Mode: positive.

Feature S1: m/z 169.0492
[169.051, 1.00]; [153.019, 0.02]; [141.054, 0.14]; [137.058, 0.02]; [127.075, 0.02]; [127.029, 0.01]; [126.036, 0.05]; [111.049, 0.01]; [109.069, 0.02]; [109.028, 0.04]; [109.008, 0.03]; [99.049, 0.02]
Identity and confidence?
Likely formula C8H8O4 ([M+H]+, ion C8H9O4+). Eluted at 2.0 min.
Possible structures for C8H8O4 [M+H]+ (probability): (4-methoxy-6-oxocyclohexa-1,3-dien-1-yl) formate, COC1=CC=C(OC=O)C(=O)C1, p=12% | 2,6-Dimethoxyquinone, COC1=CC(=O)C=C(OC)C1=O, p=12% | (3-hydroxy-4-methoxyphenyl) formate, COc1ccc(OC=O)cc1O, p=4% | something else, p=72%

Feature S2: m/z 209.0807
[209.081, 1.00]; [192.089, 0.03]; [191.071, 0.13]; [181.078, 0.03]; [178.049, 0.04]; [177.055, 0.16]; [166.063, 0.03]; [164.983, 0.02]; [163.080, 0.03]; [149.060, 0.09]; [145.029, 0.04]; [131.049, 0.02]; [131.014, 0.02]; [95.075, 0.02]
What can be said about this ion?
Ion formula C11H13O4+; adduct and structure open. Eluted at 3.1 min.
Possible structures for C11H12O4 [M+H]+ (probability): Sinapaldehyde, COc1cc(C=CC=O)cc(OC)c1O, p=24% | something else, p=76%

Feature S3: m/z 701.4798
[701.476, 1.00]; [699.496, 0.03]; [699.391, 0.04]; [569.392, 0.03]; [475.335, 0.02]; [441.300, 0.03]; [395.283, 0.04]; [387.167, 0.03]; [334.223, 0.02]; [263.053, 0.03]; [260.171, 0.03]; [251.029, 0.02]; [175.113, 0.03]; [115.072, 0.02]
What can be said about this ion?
C38H60F3N8O+ fits the precursor and fragments; [M+H]+ of C38H59F3N8O. Structure not assigned. Eluted at 7.6 min.

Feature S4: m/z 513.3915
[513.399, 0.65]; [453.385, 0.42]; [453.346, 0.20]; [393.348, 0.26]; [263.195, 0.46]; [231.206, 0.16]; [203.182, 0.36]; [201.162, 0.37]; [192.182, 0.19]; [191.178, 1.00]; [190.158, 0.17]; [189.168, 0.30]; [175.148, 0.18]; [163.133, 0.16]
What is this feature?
Ion formula C33H53O4+; adduct and structure open. Eluted at 9.0 min.
Possible structures for C33H52O4 [M+H]+ (probability): COC(=O)C12CCC(C)(C)CC1C1=CCC3C4(C)CCC(OC(C)=O)C(C)(C)C4CCC3(C)C1(C)CC2, p=19% | COC(=O)C12CCC(C)C(C)C1C1=CCC3C4(C)CCC(OC(C)=O)C(C)(C)C4CCC3(C)C1(C)CC2, p=12% | something else, p=69%

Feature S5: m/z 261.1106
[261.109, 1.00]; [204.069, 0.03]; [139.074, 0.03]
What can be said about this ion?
Likely formula C13H18O4 ([M+Na]+, ion C13H18NaO4+). This ion alone may not settle the call. Eluted at 9.7 min.

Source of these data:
Organism: Homo sapiens
Acquired on: maXis
Method: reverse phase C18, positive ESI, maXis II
Treatment: decomposition of donor body outdoors
Extract: 80% methanol
Material: skin swab
Clinical group: deceased
Dataset: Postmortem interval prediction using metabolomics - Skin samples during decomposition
